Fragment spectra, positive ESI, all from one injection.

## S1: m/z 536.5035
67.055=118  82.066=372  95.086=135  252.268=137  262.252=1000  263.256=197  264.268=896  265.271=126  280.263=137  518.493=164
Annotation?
[M+H]+ of Cer 34:2;O2, C34H65NO3 (rule-based lipid annotation). Only the total of carbons and double bonds is known. Eluted at 4.0 min.
Peaks:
67.055 C5H7+
82.066 C5H8N+
95.086 C7H11+
252.268 C17H34N+
262.252 C18H32N+
264.268 C18H34N+
280.263 C18H34NO+
518.493 C34H64NO2+

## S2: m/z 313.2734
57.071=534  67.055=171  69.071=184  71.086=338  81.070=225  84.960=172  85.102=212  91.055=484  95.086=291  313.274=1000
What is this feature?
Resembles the [M+H-H2O]+ spectrum of MG 12:0 (m/z 257.2111); the precursor differs by +C4H8. Ion formula C19H37O3+. The formula is firmer than the structure. Eluted at 6.9 min.
Peaks:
57.071 C4H9+
67.055 C5H7+
69.071 C5H9+
71.086 C5H11+
81.070 C6H9+
85.102 C6H13+
91.055 C7H7+
95.086 C7H11+
313.274 C19H37O3+ (precursor)

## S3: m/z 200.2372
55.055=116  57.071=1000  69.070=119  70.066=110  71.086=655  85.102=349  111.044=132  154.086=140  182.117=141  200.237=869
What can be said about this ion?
Ion formula C13H30N+; adduct and structure open. (p = 0.99). Eluted at 2.7 min.
Peaks:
55.055 C4H7+
57.071 C4H9+
69.070 C5H9+
71.086 C5H11+
85.102 C6H13+
200.237 C13H30N+ (precursor)

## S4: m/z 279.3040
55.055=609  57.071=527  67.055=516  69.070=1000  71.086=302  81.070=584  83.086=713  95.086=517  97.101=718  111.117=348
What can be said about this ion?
Ion formula C20H39+; adduct and structure open. (p = 1.00). Eluted at 3.3 min.
Peaks:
55.055 C4H7+
57.071 C4H9+
67.055 C5H7+
69.070 C5H9+
71.086 C5H11+
81.070 C6H9+
83.086 C6H11+
95.086 C7H11+
97.101 C7H13+
111.117 C8H15+

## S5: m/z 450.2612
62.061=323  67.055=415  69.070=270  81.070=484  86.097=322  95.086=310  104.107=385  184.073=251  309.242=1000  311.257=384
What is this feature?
Ion formula C21H41NO7P+; adduct and structure open. Likely class: Glycerophospholipids. (p = 0.98). Eluted at 2.8 min.
Peaks:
62.061 C2H8NO+
67.055 C5H7+
69.070 C5H9+
81.070 C6H9+
86.097 C5H12N+
95.086 C7H11+
104.107 C5H14NO+
184.073 C5H15NO4P+
309.242 C19H33O3+
311.257 C19H35O3+

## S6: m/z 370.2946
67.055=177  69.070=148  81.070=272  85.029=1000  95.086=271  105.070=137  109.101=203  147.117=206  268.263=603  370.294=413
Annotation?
acylcarnitine; CAR 14:1; C21H39NO4; [M+H]+. Double-bond position and branching are not determined. Eluted at 2.8 min.
Peaks:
67.055 C5H7+
69.070 C5H9+
81.070 C6H9+
85.029 C4H5O2+
95.086 C7H11+
105.070 C8H9+
109.101 C8H13+
147.117 C11H15+
268.263 C17H34NO+
370.294 C21H40NO4+ (precursor)

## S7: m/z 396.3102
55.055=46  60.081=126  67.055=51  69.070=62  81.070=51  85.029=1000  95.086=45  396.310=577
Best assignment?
Ion formula C23H42NO4+; adduct and structure open. Likely class: Fatty Acyls. (p = 1.00). Eluted at 2.8 min.
Peaks:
55.055 C4H7+
60.081 C3H10N+
67.055 C5H7+
69.070 C5H9+
81.070 C6H9+
85.029 C4H5O2+
95.086 C7H11+
396.310 C23H42NO4+ (precursor)

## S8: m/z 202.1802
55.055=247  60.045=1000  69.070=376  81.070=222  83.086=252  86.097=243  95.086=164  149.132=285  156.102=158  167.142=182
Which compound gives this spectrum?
Ion formula probably C11H24NO2+. (p = 0.74). Eluted at 2.5 min.
Peaks:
55.055 C4H7+
60.045 C2H6NO+
69.070 C5H9+
81.070 C6H9+
83.086 C6H11+
86.097 C5H12N+
95.086 C7H11+
149.132 C11H17+
167.142 C11H19O+

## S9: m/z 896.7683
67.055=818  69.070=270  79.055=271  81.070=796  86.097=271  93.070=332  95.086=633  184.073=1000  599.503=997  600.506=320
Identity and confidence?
The ion is best explained as C57H102NO6+. Eluted at 4.8 min.
Peaks:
67.055 C5H7+
69.070 C5H9+
79.055 C6H7+
81.070 C6H9+
86.097 C5H12N+
93.070 C7H9+
95.086 C7H11+
184.073 C9H12O4+•
599.503 C39H67O4+

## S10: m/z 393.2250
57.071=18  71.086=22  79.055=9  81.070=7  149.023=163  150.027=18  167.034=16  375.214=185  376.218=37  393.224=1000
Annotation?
Likely formula C20H34O6 ([M+Na]+, ion C20H34NaO6+). (p = 0.91). Eluted at 2.5 min.
Candidates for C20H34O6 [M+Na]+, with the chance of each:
6-keto-PGF1a, CCCCCC(O)C=CC1C(O)CC(O)C1CC(=O)CCCCC(=O)O: 0.30
19R-Hydroxy-PGE1, CC(O)CCCC(O)C=CC1C(O)CC(=O)C1CCCCCCC(=O)O: 0.08
CC1(O)CC23CC1CCC2C(C)(O)C1CC(O)C(C)(C)C1(O)C(O)C3O: 0.07
grayanotoxin III, CC1(O)CC23CC(O)C4(O)C(CC(O)C4(C)C)C(C)(O)C2CCC1C3O: 0.05
19-hydroxyprostaglandin H1, CC(O)CCCC(O)C=CC1C2CC(OO2)C1CCCCCCC(=O)O: 0.03
none of these: 0.47
Peaks:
57.071 C4H9+
71.086 C5H11+
79.055 C6H7+
81.070 C6H9+
149.023 C8H5O3+
167.034 C8H7O4+
375.214 C20H32NaO5+
393.224 C20H34NaO6+ (precursor)

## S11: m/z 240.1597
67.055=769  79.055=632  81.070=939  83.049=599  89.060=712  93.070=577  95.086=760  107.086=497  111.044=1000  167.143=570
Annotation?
Ion formula probably C13H22NO3+. (p = 0.79). Eluted at 2.4 min.
Peaks:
67.055 C5H7+
79.055 C6H7+
81.070 C6H9+
83.049 C5H7O+
93.070 C7H9+
95.086 C7H11+
107.086 C8H11+
111.044 C6H7O2+
167.143 C11H19O+

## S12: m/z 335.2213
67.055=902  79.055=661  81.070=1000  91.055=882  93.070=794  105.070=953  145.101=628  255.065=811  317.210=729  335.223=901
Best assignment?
Ion formula C20H31O4+; adduct and structure open. (p = 1.00). Eluted at 2.7 min.
Peaks:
67.055 C5H7+
79.055 C6H7+
81.070 C6H9+
91.055 C7H7+
93.070 C7H9+
105.070 C8H9+
145.101 C11H13+
335.223 C20H31O4+ (precursor)

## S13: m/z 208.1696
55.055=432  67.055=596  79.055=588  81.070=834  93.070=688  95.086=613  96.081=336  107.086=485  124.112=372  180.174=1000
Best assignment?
Ion formula C13H22NO+; adduct and structure open. (p = 0.97). Eluted at 2.6 min.
Peaks:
55.055 C4H7+
67.055 C5H7+
79.055 C6H7+
81.070 C6H9+
93.070 C7H9+
95.086 C7H11+
96.081 C6H10N+
107.086 C8H11+
124.112 C8H14N+
180.174 C12H22N+

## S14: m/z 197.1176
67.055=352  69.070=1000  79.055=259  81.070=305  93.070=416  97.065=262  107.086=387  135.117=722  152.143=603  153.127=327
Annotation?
Ion formula C11H17O3+; adduct and structure open. (p = 1.00). Eluted at 2.5 min.
Peaks:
67.055 C5H7+
69.070 C5H9+
79.055 C6H7+
81.070 C6H9+
93.070 C7H9+
97.065 C6H9O+
107.086 C8H11+
135.117 C10H15+
153.127 C10H17O+

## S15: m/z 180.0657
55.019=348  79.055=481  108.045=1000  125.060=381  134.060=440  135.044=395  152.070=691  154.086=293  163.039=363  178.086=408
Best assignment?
Ion formula C9H10NO3+; adduct and structure open. (p = 1.00). Eluted at 1.1 min.
Candidates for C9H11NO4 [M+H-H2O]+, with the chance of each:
dopa, NC(Cc1ccc(O)c(O)c1)C(=O)O: 0.30
none of these: 0.70
Peaks:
55.019 C3H3O+
79.055 C6H7+
108.045 C6H6NO+
125.060 C7H9O2+
134.060 C8H8NO+
135.044 C8H7O2+
152.070 C8H10NO2+
163.039 C9H7O3+

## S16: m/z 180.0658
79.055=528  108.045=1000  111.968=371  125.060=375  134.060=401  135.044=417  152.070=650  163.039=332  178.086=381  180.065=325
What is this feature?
Ion formula C9H10NO3+; adduct and structure open. (p = 1.00). Eluted at 1.7 min.
Candidates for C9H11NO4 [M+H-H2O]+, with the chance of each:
dopa, NC(Cc1ccc(O)c(O)c1)C(=O)O: 0.20
none of these: 0.80
Peaks:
79.055 C6H7+
108.045 C6H6NO+
125.060 C7H9O2+
134.060 C8H8NO+
135.044 C8H7O2+
152.070 C8H10NO2+
163.039 C9H7O3+
180.065 C9H10NO3+ (precursor)

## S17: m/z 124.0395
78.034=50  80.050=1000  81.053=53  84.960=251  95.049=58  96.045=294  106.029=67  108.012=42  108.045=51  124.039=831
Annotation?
Ion formula C6H6NO2+; adduct and structure open. Likely class: Pyridines and derivatives. (p = 1.00). Eluted at 0.7 min.
Peaks:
78.034 C5H4N+
80.050 C5H6N+
96.045 C5H6NO+
106.029 C6H4NO+
124.039 C6H6NO2+ (precursor)

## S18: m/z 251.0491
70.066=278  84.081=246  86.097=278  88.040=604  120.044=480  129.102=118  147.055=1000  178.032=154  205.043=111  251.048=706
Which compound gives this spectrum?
Likely formula C11H10N2O3S ([M+H]+, ion C11H11N2O3S+). (p = 0.93). Eluted at 2.1 min.
Candidates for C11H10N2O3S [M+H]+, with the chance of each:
O=C(O)C1CSC2(N1)C(=O)Nc1ccccc12: 0.26
O=C(O)C1CSC2Nc3ccccc3C(=O)N21 (in silico): 0.09
none of these: 0.65
Peaks:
88.040 C3H6NO2+
120.044 C7H6NO+
147.055 C8H7N2O+
178.032 C9H8NOS+
205.043 C10H9N2OS+
251.048 C11H11N2O3S+ (precursor)

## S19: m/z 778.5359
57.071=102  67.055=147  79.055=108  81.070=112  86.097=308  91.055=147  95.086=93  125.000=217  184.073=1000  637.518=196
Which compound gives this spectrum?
Ion formula probably C44H77NO8P+. (p = 0.52). Eluted at 3.9 min.
Peaks:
57.071 C4H9+
67.055 C5H7+
79.055 C6H7+
81.070 C6H9+
86.097 C5H12N+
91.055 C7H7+
95.086 C7H11+
125.000 C2H6O4P+
184.073 C5H15NO4P+

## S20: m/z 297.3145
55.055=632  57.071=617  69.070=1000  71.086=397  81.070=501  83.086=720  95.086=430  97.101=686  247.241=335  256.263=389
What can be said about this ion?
Ion formula C20H41O+; adduct and structure open. (p = 1.00). Eluted at 3.3 min.
Candidates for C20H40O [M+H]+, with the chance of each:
phytol, CC(=CCO)CCCC(C)CCCC(C)CCCC(C)C: 0.30
none of these: 0.70
Peaks:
55.055 C4H7+
57.071 C4H9+
69.070 C5H9+
71.086 C5H11+
81.070 C6H9+
83.086 C6H11+
95.086 C7H11+
97.101 C7H13+

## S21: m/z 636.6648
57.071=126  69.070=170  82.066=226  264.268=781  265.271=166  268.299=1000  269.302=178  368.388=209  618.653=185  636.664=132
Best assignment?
Formula only (level 4): ion C42H86NO2+; adduct uncertain. Eluted at 5.4 min.
Peaks:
57.071 C4H9+
69.070 C5H9+
82.066 C5H8N+
264.268 C18H34N+
268.299 C18H38N+
368.388 C24H50NO+
618.653 C42H84NO+
636.664 C42H86NO2+ (precursor)

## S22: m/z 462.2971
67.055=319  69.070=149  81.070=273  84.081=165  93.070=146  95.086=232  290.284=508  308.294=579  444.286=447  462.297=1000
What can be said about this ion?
Ion formula C23H45NO6P+; adduct and structure open. Likely class: Glycerophospholipids. (p = 0.96). Eluted at 2.9 min.
Peaks:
67.055 C5H7+
69.070 C5H9+
81.070 C6H9+
84.081 C5H10N+
93.070 C7H9+
95.086 C7H11+
290.284 C20H36N+
308.294 C20H38NO+
444.286 C23H43NO5P+
462.297 C23H45NO6P+ (precursor)

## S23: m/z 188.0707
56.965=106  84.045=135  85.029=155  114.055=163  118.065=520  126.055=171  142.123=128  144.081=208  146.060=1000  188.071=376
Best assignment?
Ion formula C11H10NO2+; adduct and structure open. (p = 1.00). Eluted at 1.5 min.
Peaks:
84.045 C4H6NO+
85.029 C4H5O2+
118.065 C8H8N+
144.081 C10H10N+
146.060 C9H8NO+
188.071 C11H10NO2+ (precursor)

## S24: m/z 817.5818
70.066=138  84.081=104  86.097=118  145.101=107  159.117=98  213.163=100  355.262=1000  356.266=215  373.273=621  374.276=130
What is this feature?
[2M+H]+ of cholic acid (C24H40O5); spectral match. CC(CCC(=O)O)C1CCC2C3C(O)CC4CC(O)CCC4(C)C3CC(O)C12C Stereochemistry is not determined. Class: Steroids and steroid derivatives. Eluted at 2.7 min.
Peaks:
145.101 C11H13+
159.117 C12H15+
213.163 C16H21+
355.262 C24H35O2+
373.273 C24H37O3+

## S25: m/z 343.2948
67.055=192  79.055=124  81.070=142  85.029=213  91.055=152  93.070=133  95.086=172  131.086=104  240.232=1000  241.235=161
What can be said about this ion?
Ion formula C19H39N2O3+; adduct and structure open. (p = 1.00). Eluted at 2.7 min.
Peaks:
67.055 C5H7+
79.055 C6H7+
81.070 C6H9+
85.029 C4H5O2+
91.055 C7H7+
93.070 C7H9+
95.086 C7H11+
131.086 C10H11+
240.232 C15H30NO+

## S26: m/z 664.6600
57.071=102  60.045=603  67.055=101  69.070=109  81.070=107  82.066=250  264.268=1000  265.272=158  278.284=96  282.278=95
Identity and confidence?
[M+H]+ of Cer 18:1;O2/25:0, C43H85NO3 (rule-based lipid annotation). Eluted at 4.4 min.
Peaks:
57.071 C4H9+
60.045 C2H6NO+
67.055 C5H7+
69.070 C5H9+
81.070 C6H9+
82.066 C5H8N+
264.268 C18H34N+
278.284 C19H36N+

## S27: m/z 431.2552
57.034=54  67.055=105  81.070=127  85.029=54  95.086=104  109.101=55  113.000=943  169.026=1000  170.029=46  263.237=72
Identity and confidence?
Ion formula C22H40O6P+; adduct and structure open. Another ion of the same compound would help confirm this. (p = 0.91). Eluted at 3.3 min.
Peaks:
57.034 C3H5O+
67.055 C5H7+
81.070 C6H9+
85.029 C4H5O2+
95.086 C7H11+
109.101 C8H13+
113.000 CH6O4P+
169.026 C4H10O5P+
263.237 C18H31O+

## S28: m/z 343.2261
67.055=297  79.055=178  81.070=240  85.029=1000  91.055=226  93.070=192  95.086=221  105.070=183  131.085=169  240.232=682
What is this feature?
Ion formula C22H31O3+; adduct and structure open. (p = 0.99). Eluted at 2.7 min.
Peaks:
67.055 C5H7+
79.055 C6H7+
81.070 C6H9+
85.029 C4H5O2+
91.055 C7H7+
93.070 C7H9+
95.086 C7H11+
105.070 C8H9+
131.085 C10H11+

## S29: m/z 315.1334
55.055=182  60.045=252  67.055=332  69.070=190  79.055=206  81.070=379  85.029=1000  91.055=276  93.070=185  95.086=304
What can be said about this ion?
Formula C17H18N2O4 ([M+H]+), rings plus double bonds: 10. No structure assigned. Eluted at 2.6 min.
Peaks:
55.055 C4H7+
60.045 C2H6NO+
67.055 C5H7+
69.070 C5H9+
79.055 C6H7+
81.070 C6H9+
85.029 C4H5O2+
91.055 C7H7+
93.070 C7H9+
95.086 C7H11+

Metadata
Organism: Mus musculus
Acquired on: Q Exactive Plus
Material: oesophagus
Time: 17 days after infection
Treatment: infected, benznidazole
Method: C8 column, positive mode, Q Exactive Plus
Health: acute Chagas disease
Strain: C3H/HeJ
Project: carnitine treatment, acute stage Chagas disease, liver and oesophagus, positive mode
